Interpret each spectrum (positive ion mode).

{"Spectrum": "S1", "SelectedIonMz": 172.1696, "Charge": "1+", "mzs": [172.170,150.014,149.941,148.977,132.004,130.967,128.144,122.019,111.081,109.101,100.112,95.086,89.071,86.097,83.086,81.070,72.045,71.086,67.055,60.045,59.050,57.070,55.055], "intensities": [99,26,5,17,7,11,12,17,4,62,34,9,8,9,6,7,8,27,43,100,14,33,6], "assignment": ["C10H22NO+ precursor","","","","","","C8H18N+ loss of C2H4O","","","C8H13+ loss of C2H9NO","C6H14N+ loss of C4H8O","C7H11+ loss of C3H11NO","","C5H12N+ loss of C5H10O","C6H11+ loss of C4H11NO","C6H9+ loss of C4H13NO","C3H6NO+ loss of C7H16","C5H11+ loss of C5H11NO","C5H7+ loss of C5H15NO","C2H6NO+ loss of C8H16","C3H7O+ loss of C7H15N","C4H9+ loss of C6H13NO","C4H7+ loss of C6H15NO"]}
Call: Ion C10H22NO+, likely [M+H]+ of C10H21NO; structure open. Retention 4.2 min.

{"Spectrum": "S2", "SelectedIonMz": 163.0753, "Charge": "1+", "mzs": [163.075,140.030,139.982,124.087,116.966,106.037,105.034,100.024,89.060,57.070,55.055], "intensities": [29,8,16,4,5,9,100,10,5,4,5], "assignment": ["C10H11O2+ precursor","","","","","","C7H5O+ loss of C3H6O","","","","C4H7+ loss of C6H4O2"]}
Call: The ion is C10H11O2+. Retention 4.3 min.
Candidates, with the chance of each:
  3-hydroxypropyl benzoate, O=C(OCCCO)c1ccccc1 as [M+H-H2O]+ 5%
  Benzoylacetone, CC(=O)CC(=O)c1ccccc1 as [M+H]+ 5%
  Allyl benzoate, C=CCOC(=O)c1ccccc1 as [M+H]+ 4%
  not listed 86%

{"Spectrum": "S3", "SelectedIonMz": 228.1958, "Charge": "1+", "mzs": [228.196,211.169,194.162,193.159,176.152,175.148,151.148,151.112,149.133,147.117,137.096,135.117,133.101,123.117,123.081,121.101,119.086,111.117,111.081,110.105,109.101,107.086,105.070,97.101,97.065,96.089,95.086,93.070,91.054,85.065,83.086,81.070,71.049,69.070,67.055,55.055], "intensities": [15,10,5,31,10,74,11,4,11,15,10,8,24,7,5,7,20,5,12,5,69,9,7,30,9,7,100,14,5,6,41,43,5,21,28,16], "assignment": ["C13H26NO2+ precursor","C13H23O2+ loss of NH3","","C13H21O+ loss of H2O + NH3","","C13H19+ loss of 2 H2O + NH3","C11H19+ loss of C2H7NO2","C10H15O+ loss of C3H11NO","C11H17+ loss of C2H9NO2","C11H15+ loss of C2H11NO2","","C10H15+ loss of C3H11NO2","C10H13+ loss of C3H13NO2","C9H15+ loss of C4H11NO2","C8H11O+ loss of C5H15NO","C9H13+ loss of C4H13NO2","C9H11+ loss of C4H15NO2","C8H15+ loss of C5H11NO2","C7H11O+ loss of C6H15NO","","C8H13+ loss of C5H13NO2","C8H11+ loss of C5H15NO2","C8H9+ loss of C5H17NO2","C7H13+ loss of C6H13NO2","C6H9O+ loss of C7H17NO","","C7H11+ loss of C6H15NO2","C7H9+ loss of C6H17NO2","C7H7+ loss of C6H19NO2","C5H9O+ loss of C8H17NO","C6H11+ loss of C7H15NO2","C6H9+ loss of C7H17NO2","C4H7O+ loss of C9H19NO","C5H9+ loss of C8H17NO2","C5H7+ loss of C8H19NO2","C4H7+ loss of C9H19NO2"]}
Call: The ion is C13H26NO2+. Likely class: Fatty Acyls. Retention 4.2 min.

{"Spectrum": "S4", "SelectedIonMz": 290.2690, "Charge": "1+", "mzs": [290.269,272.258,243.251,242.248,122.081,118.086,88.076,86.060,74.060,71.086,58.066,57.070,56.050], "intensities": [100,2,5,27,6,3,6,1,6,2,3,3,4], "assignment": ["C16H36NO3+ precursor","C16H34NO2+ loss of H2O","","C15H32NO+ loss of CH4O2","C4H12NO3+ loss of C12H24","C5H12NO2+ loss of C11H24O","C4H10NO+","C4H8NO+","C3H8NO+","C5H11+","C3H8N+","C4H9+","C3H6N+"]}
Call: The ion is C16H36NO3+. Likely class: Organonitrogen compounds. Retention 4.3 min.

{"Spectrum": "S5", "SelectedIonMz": 346.2588, "Charge": "1+", "mzs": [311.222,295.227,294.215,293.211,277.216,275.200,211.133,195.138,193.123,173.117,165.128,163.112,157.122,155.107,151.112,147.117,139.112,137.096,125.096,121.101,111.081,109.101,107.086,99.080,97.101,97.065,95.086,95.049,93.070,83.086,81.070,81.034,79.054,71.086,69.070,67.055], "intensities": [26,38,15,100,14,19,85,22,35,56,13,16,64,45,15,15,41,12,22,23,13,54,17,15,19,17,23,17,20,26,20,23,13,21,16,28], "assignment": ["C18H31O4+ loss of H2O + NH3","","","C18H29O3+ loss of 2 H2O + NH3","","C18H27O2+ loss of H9NO3","","","","C9H17O3+ loss of C9H19NO2","C11H17O+ loss of C7H19NO4","C11H15O+ loss of C7H21NO4","C9H17O2+ loss of C9H19NO3","C9H15O2+ loss of C9H21NO3","C10H15O+ loss of C8H21NO4","C11H15+ loss of C7H21NO5","C9H15O+","C9H13O+","C8H13O+","C9H13+","C7H11O+","C8H13+","C8H11+","C6H11O+","C7H13+","C6H9O+","C7H11+","C6H7O+","C7H9+","C6H11+","C6H9+","C5H5O+","C6H7+","C5H11+","C5H9+","C5H7+"]}
Call: Ion C18H36NO5+, likely [M+NH4]+ of C18H32O5; structure open. Retention 4.1 min.

{"Spectrum": "S6", "SelectedIonMz": 426.3214, "Charge": "1+", "mzs": [374.277,373.274,356.266,355.263,337.253,319.242,245.154,213.164,199.148,159.117,145.101], "intensities": [12,34,27,100,7,6,6,7,5,6,4], "assignment": ["","C24H37O3+ loss of 2 H2O + NH3","","C24H35O2+ loss of H9NO3","C24H33O+ loss of H11NO4","","","C16H21+","C15H19+","C12H15+","C11H13+"]}
Call: Level 2: cholic acid | C24H40O5 | [M+NH4]+ | CC(CCC(=O)O)C1CCC2C3C(O)CC4CC(O)CCC4(C)C3CC(O)C12C. Compound class: Lipids and lipid-like molecules / Steroids and steroid derivatives. Retention 4.3 min.

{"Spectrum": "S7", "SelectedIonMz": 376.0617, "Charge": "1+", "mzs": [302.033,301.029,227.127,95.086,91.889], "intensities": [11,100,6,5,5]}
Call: Unassigned. Retention 4.1 min.

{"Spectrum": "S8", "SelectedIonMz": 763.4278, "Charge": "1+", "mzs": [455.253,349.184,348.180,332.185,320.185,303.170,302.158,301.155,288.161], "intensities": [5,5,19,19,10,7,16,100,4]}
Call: No confident match or formula. Retention 4.2 min.

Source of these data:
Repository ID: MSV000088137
